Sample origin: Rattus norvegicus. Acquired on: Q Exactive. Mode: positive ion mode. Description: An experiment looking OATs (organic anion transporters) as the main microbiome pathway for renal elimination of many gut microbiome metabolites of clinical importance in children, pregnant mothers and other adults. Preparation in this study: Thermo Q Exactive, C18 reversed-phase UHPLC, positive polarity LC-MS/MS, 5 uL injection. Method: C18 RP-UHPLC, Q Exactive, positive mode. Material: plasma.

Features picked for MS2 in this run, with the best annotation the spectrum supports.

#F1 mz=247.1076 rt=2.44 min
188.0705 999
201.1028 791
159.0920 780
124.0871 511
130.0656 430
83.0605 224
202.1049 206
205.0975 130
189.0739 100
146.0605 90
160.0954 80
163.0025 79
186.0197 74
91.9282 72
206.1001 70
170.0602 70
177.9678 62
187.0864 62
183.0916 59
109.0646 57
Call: C13H14N2O3, [M+H]+: N-Acetyltryptophan or an isomer (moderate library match). CC(=O)NC(Cc1c[nH]c2ccccc12)C(=O)O.
Fragment ions: m/z 130.0656 C9H8N+ (loss of C4H7NO3); m/z 146.0605 C9H8NO+ (loss of C4H7NO2); m/z 159.0920 C10H11N2+ (loss of C3H4O3); m/z 170.0602 C11H8NO+ (loss of C2H7NO2); m/z 183.0916 C12H11N2+ (loss of CH2O2 + H2O); m/z 187.0864 C11H11N2O+ (loss of C2H4O2); m/z 188.0705 C11H10NO2+ (loss of C2H5NO); m/z 201.1028 C12H13N2O+ (loss of CH2O2); m/z 205.0975 C11H13N2O2+ (loss of C2H2O)

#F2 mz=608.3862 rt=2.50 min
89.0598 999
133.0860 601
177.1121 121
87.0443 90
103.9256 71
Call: HO-PEG13-OH, OCCOCCOCCOCCOCCOCCOCCOCCOCCOCCOCCOCCOCCO; C26H54O14, [M+NH4]+. No standard was run.
Fragment ions: m/z 87.0443 C4H7O2+; m/z 89.0598 C4H9O2+; m/z 133.0860 C6H13O3+; m/z 177.1121 C8H17O4+
Ranked candidates for C26H54O14 [M+NH4]+: 97% HO-PEG13-OH, OCCOCCOCCOCCOCCOCCOCCOCCOCCOCCOCCOCCOCCO; 3% none of these

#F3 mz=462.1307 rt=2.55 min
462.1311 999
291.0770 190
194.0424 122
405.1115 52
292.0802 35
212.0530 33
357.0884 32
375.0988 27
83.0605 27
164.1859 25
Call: Ion C19H25N3NaO7S+, likely [M+Na]+ of C19H25N3O7S; structure open. Likely class: Carboxylic acids and derivatives.
Fragment ions: m/z 83.0605 C4H7N2+; m/z 194.0424 C7H9NNaO4+; m/z 357.0884 C16H18N2NaO4S+ (loss of C3H7NO3); m/z 375.0988 C16H20N2NaO5S+ (loss of C3H5NO2); m/z 462.1311 C19H25N3NaO7S+ precursor
Ranked candidates for C19H25N3O7S [M+Na]+: 22% CC(=O)NC(CCC(=O)NC(CSCc1ccccc1)C(=O)NCC(=O)O)C(=O)O (in silico); 78% none of these

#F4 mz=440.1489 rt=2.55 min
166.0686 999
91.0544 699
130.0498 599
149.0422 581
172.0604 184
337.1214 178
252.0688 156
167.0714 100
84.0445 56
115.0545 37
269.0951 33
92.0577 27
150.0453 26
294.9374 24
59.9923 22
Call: Ion C19H26N3O7S+, likely [M+H]+ of C19H25N3O7S; structure open.
Fragment ions: m/z 84.0445 C4H6NO+; m/z 91.0544 C7H7+; m/z 130.0498 C5H8NO3+; m/z 149.0422 C9H9S+; m/z 166.0686 C9H12NS+; m/z 172.0604 C7H10NO4+; m/z 252.0688 C12H14NO3S+ (loss of C7H12N2O4); m/z 337.1214 C16H21N2O4S+ (loss of C3H5NO3)
Ranked candidates for C19H25N3O7S [M+H]+: 22% CC(=O)NC(CCC(=O)NC(CSCc1ccccc1)C(=O)NCC(=O)O)C(=O)O (in silico); 78% none of these

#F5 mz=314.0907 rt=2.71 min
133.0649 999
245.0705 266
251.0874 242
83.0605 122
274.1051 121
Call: Unknown.

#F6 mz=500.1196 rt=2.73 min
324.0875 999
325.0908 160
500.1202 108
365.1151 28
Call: Ion C19H27NNaO11S+, likely [M+Na]+ of C19H27NO11S; structure open. Another ion of the same compound would help confirm this.
Fragment ions: m/z 324.0875 C13H19NNaO5S+ (loss of C6H8O6); m/z 500.1202 C19H27NNaO11S+ precursor

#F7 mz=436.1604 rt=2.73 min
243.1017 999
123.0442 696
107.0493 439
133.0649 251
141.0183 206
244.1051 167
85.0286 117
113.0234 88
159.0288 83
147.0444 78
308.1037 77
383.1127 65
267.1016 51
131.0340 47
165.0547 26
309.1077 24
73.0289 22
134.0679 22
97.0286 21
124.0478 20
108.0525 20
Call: Ion C21H26NO9+, likely [M+NH4]+ of C21H22O9; structure open.
Fragment ions: m/z 85.0286 C4H5O2+; m/z 107.0493 C7H7O+; m/z 113.0234 C5H5O3+; m/z 123.0442 C7H7O2+; m/z 131.0340 C5H7O4+; m/z 133.0649 C9H9O+; m/z 141.0183 C6H5O4+; m/z 147.0444 C9H7O2+; m/z 159.0288 C6H7O5+; m/z 243.1017 C15H15O3+ (loss of C6H11NO6); m/z 267.1016 C17H15O3+ (loss of C4H11NO6); m/z 383.1127 C21H19O7+ (loss of 2 H2O + NH3)
Ranked candidates for C21H22O9 [M+NH4]+: 27% Equol 7-O-glucuronide, O=C(O)C1OC(Oc2ccc3c(c2)OCC(c2ccc(O)cc2)C3)C(O)C(O)C1O; 9% Equol 4'-O-glucuronide, O=C(O)C1OC(Oc2ccc(C3COc4cc(O)ccc4C3)cc2)C(O)C(O)C1O; 64% none of these

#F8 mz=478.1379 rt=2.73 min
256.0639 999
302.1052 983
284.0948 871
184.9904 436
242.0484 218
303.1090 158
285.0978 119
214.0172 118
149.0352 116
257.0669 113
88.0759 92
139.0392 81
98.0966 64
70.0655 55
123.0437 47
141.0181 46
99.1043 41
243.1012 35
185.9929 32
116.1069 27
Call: Ion C19H28NO11S+, likely [M+H]+ of C19H27NO11S; structure open. Likely class: Organooxygen compounds.
Fragment ions: m/z 70.0655 C4H8N+; m/z 88.0759 C4H10NO+; m/z 98.0966 C6H12N+; m/z 123.0437 C7H7O2+; m/z 139.0392 C7H7O3+; m/z 141.0181 C6H5O4+; m/z 184.9904 C7H5O4S+; m/z 214.0172 C8H8NO4S+; m/z 242.0484 C10H12NO4S+; m/z 256.0639 C11H14NO4S+; m/z 284.0948 C13H18NO4S+ (loss of C6H10O7); m/z 302.1052 C13H20NO5S+ (loss of C6H8O6)
Ranked candidates for C19H27NO11S [M+H]+: 20% CCCN(CCCOC1OC(C(=O)O)C(O)C(O)C1O)S(=O)(=O)c1ccc(C(=O)O)cc1 (in silico); 3% CCCN(CCCO)S(=O)(=O)c1ccc(C(=O)OC2OC(C(=O)O)C(O)C(O)C2O)cc1 (in silico); 77% none of these
